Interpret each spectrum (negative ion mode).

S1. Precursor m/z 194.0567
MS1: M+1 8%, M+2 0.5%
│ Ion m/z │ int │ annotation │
│ 92.0254 │ 2 │  │
│ 97.0105 │ 1 │  │
│ 104.1409 │ 1 │  │
│ 106.0287 │ 2 │ C6H4NO- │
│ 107.0360 │ 1 │  │
│ 108.0204 │ 1 │  │
│ 122.0235 │ 16 │ C6H4NO2- │
│ 136.0397 │ 1 │  │
│ 137.0347 │ 23 │  │
│ 146.0471 │ 1 │  │
│ 147.0554 │ 3 │  │
│ 150.0189 │ 8 │ C7H4NO3- │
│ 151.0503 │ 28 │ C7H7N2O2- │
│ 152.0456 │ 49 │ C6H6N3O2- │
│ 176.0459 │ 6 │ C8H6N3O2- │
│ 178.0253 │ 9 │ C7H4N3O3- │
│ 194.0565 │ 100 │ C8H8N3O3- precursor │
What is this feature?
Ion formula C8H8N3O3-; adduct and structure open. Possibly formed in the source. Estimated probability 1.00. Eluted at 342 s.

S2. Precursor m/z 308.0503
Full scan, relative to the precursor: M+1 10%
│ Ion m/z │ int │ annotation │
│ 68.9945 │ 52 │ CF3- │
│ 81.0818 │ 6 │  │
│ 95.0138 │ 6 │  │
│ 112.9844 │ 100 │ C2F3O2- │
│ 184.2131 │ 8 │  │
Best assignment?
C10H9F3N3O5-; most likely C8H9N3O3 as [M+CF3COO]-. No structure assigned. This ion alone may not settle the call. Estimated probability 0.93. Eluted at 345 s.

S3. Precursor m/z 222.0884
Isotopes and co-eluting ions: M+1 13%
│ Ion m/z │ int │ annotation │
│ 107.0364 │ 2 │  │
│ 122.0231 │ 1 │  │
│ 137.0346 │ 60 │  │
│ 151.0500 │ 5 │ C7H7N2O2- │
│ 152.0455 │ 7 │ C6H6N3O2- │
│ 164.0587 │ 1 │  │
│ 175.0860 │ 1 │  │
│ 178.0256 │ 1 │  │
│ 179.0818 │ 17 │ C9H11N2O2- │
│ 204.0776 │ 2 │  │
│ 222.0880 │ 100 │ C10H12N3O3- precursor │
What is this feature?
C10H12N3O3-; most likely C10H13N3O3 as [M-H]-. No structure assigned. Class: Benzene and substituted derivatives. Estimated probability 0.98. Eluted at 486 s.
Candidates for C10H13N3O3 [M-H]-, with the chance of each: N'-(4-nitrophenyl)butanehydrazide, CCCC(=O)NNc1ccc([N+](=O)[O-])cc1, p=0.11; 2-methyl-N'-(3-nitrophenyl)propanehydrazide, CC(C)C(=O)NNc1cccc([N+](=O)[O-])c1, p=0.05; CC(C)C(=O)NNc1ccc([N+](=O)[O-])cc1 (in silico), p=0.03; not listed, p=0.81

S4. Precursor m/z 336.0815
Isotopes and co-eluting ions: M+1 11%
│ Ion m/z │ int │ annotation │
│ 64.9314 │ 6 │  │
│ 65.8958 │ 7 │  │
│ 68.9946 │ 47 │ CF3- │
│ 112.9844 │ 100 │ C2F3O2- │
Annotation?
C12H13F3N3O5-; most likely C10H13N3O3 as [M+CF3COO]-. No structure assigned. This ion alone may not settle the call. Estimated probability 0.91. Eluted at 495 s.

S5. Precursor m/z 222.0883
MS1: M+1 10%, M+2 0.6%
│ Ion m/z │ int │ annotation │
│ 106.0286 │ 1 │  │
│ 107.0365 │ 2 │  │
│ 122.0237 │ 2 │ C6H4NO2- │
│ 137.0346 │ 41 │  │
│ 150.0179 │ 1 │  │
│ 151.0501 │ 5 │ C7H7N2O2- │
│ 152.0457 │ 21 │ C6H6N3O2- │
│ 175.0875 │ 1 │  │
│ 178.0258 │ 1 │  │
│ 179.0818 │ 17 │ C9H11N2O2- │
│ 204.0773 │ 3 │ C10H10N3O2- │
│ 222.0879 │ 100 │ C10H12N3O3- precursor │
Identity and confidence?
C10H12N3O3-; most likely C10H13N3O3 as [M-H]-. No structure assigned. Class: Benzene and substituted derivatives. Estimated probability 0.98. Eluted at 496 s.
Candidates for C10H13N3O3 [M-H]-, with the chance of each: N'-(4-nitrophenyl)butanehydrazide, CCCC(=O)NNc1ccc([N+](=O)[O-])cc1, p=0.11; 2-methyl-N'-(3-nitrophenyl)propanehydrazide, CC(C)C(=O)NNc1cccc([N+](=O)[O-])c1, p=0.05; CC(C)C(=O)NNc1ccc([N+](=O)[O-])cc1 (in silico), p=0.03; not listed, p=0.81

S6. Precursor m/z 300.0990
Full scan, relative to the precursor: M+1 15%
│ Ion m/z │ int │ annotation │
│ 72.0079 │ 3 │ C2H2NO2- │
│ 119.0487 │ 10 │ C6H5N3-• │
│ 122.0234 │ 7 │ C6H4NO2- │
│ 137.0347 │ 29 │  │
│ 138.0187 │ 14 │ C6H4NO3- │
│ 147.0441 │ 12 │ C9H7O2- │
│ 152.0458 │ 33 │ C6H6N3O2- │
│ 178.0254 │ 4 │ C7H4N3O3- │
│ 180.0408 │ 4 │ C7H6N3O3- │
│ 208.0356 │ 10 │ C8H6N3O4- │
│ 282.0885 │ 20 │  │
│ 300.0992 │ 100 │ C15H14N3O4- precursor │
What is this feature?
Ion formula C15H14N3O4-; adduct and structure open. Class: Benzene and substituted derivatives. Estimated probability 0.92. Eluted at 569 s.

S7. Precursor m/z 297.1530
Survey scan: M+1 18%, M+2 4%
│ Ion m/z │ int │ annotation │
│ 112.1515 │ 1 │  │
│ 170.0037 │ 1 │  │
│ 183.0114 │ 14 │ C8H7O3S- │
│ 184.0192 │ 1 │ C8H8O3S-• │
│ 297.1529 │ 100 │ C16H25O3S- precursor │
What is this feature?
C16H25O3S-; most likely C16H26O3S as [M-H]-. No structure assigned. Class: Benzene and substituted derivatives. Estimated probability 1.00. Eluted at 592 s.
Candidates for C16H26O3S [M-H]-, with the chance of each: 4-decan-3-ylbenzenesulfonic acid, CCCCCCCC(CC)c1ccc(S(=O)(=O)O)cc1, p=0.19; 4-decan-2-ylbenzenesulfonic acid, CCCCCCCCC(C)c1ccc(S(=O)(=O)O)cc1, p=0.07; 4-decylbenzenesulfonic acid, CCCCCCCCCCc1ccc(S(=O)(=O)O)cc1, p=0.05; 4-decan-5-ylbenzenesulfonic acid, CCCCCC(CCCC)c1ccc(S(=O)(=O)O)cc1, p=0.04; C10-LAS, CCCCCCC(CCC)c1ccc(S(=O)(=O)O)cc1, p=0.04; not listed, p=0.61

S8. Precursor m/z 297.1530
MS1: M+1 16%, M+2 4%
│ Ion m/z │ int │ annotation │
│ 59.8874 │ 1 │  │
│ 183.0115 │ 12 │ C8H7O3S- │
│ 184.0186 │ 1 │  │
│ 198.0346 │ 1 │  │
│ 292.2496 │ 1 │  │
│ 297.1530 │ 100 │ C16H25O3S- precursor │
What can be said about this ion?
C16H25O3S-; most likely C16H26O3S as [M-H]-. No structure assigned. Class: Benzene and substituted derivatives. Estimated probability 0.99. Eluted at 633 s.
Candidates for C16H26O3S [M-H]-, with the chance of each: 4-decan-3-ylbenzenesulfonic acid, CCCCCCCC(CC)c1ccc(S(=O)(=O)O)cc1, p=0.19; 4-decan-2-ylbenzenesulfonic acid, CCCCCCCCC(C)c1ccc(S(=O)(=O)O)cc1, p=0.07; 4-decylbenzenesulfonic acid, CCCCCCCCCCc1ccc(S(=O)(=O)O)cc1, p=0.05; 4-decan-5-ylbenzenesulfonic acid, CCCCCC(CCCC)c1ccc(S(=O)(=O)O)cc1, p=0.04; C10-LAS, CCCCCCC(CCC)c1ccc(S(=O)(=O)O)cc1, p=0.04; not listed, p=0.61

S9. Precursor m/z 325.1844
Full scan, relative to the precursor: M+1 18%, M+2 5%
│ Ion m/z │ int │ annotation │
│ 170.0043 │ 1 │  │
│ 183.0114 │ 12 │ C8H7O3S- │
│ 184.0193 │ 1 │  │
│ 325.1843 │ 100 │ C18H29O3S- precursor │
What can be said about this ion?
C18H29O3S-; most likely C18H30O3S as [M-H]-. No structure assigned. Class: Benzene and substituted derivatives. Estimated probability 0.99. Eluted at 655 s.
Candidates for C18H30O3S [M-H]-, with the chance of each: 4-dodecan-6-ylbenzenesulfonic acid, CCCCCCC(CCCCC)c1ccc(S(=O)(=O)O)cc1, p=0.24; 4-dodecan-3-ylbenzenesulfonic acid, CCCCCCCCCC(CC)c1ccc(S(=O)(=O)O)cc1, p=0.13; 4-dodecan-5-ylbenzenesulfonic acid, CCCCCCCC(CCCC)c1ccc(S(=O)(=O)O)cc1, p=0.11; Dodecylbenzenesulfonic acid, CCCCCCCCCCCCc1ccc(S(=O)(=O)O)cc1, p=0.05; 4-dodecan-4-ylbenzenesulfonic acid, CCCCCCCCC(CCC)c1ccc(S(=O)(=O)O)cc1, p=0.04; not listed, p=0.43

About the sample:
Source: Homo sapiens
Mass spectrometer: Thermo Q Exactive HF hybrid Orbitrap
Clinical group: no peanut allergy
Method: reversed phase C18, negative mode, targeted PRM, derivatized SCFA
Material: stool
Time: mid-childhood
Run details: treatment: control_mid-childhood; chromatography: Reversed phase; Acquity BEH C18 (150 x 2mm, 1.7um)
Data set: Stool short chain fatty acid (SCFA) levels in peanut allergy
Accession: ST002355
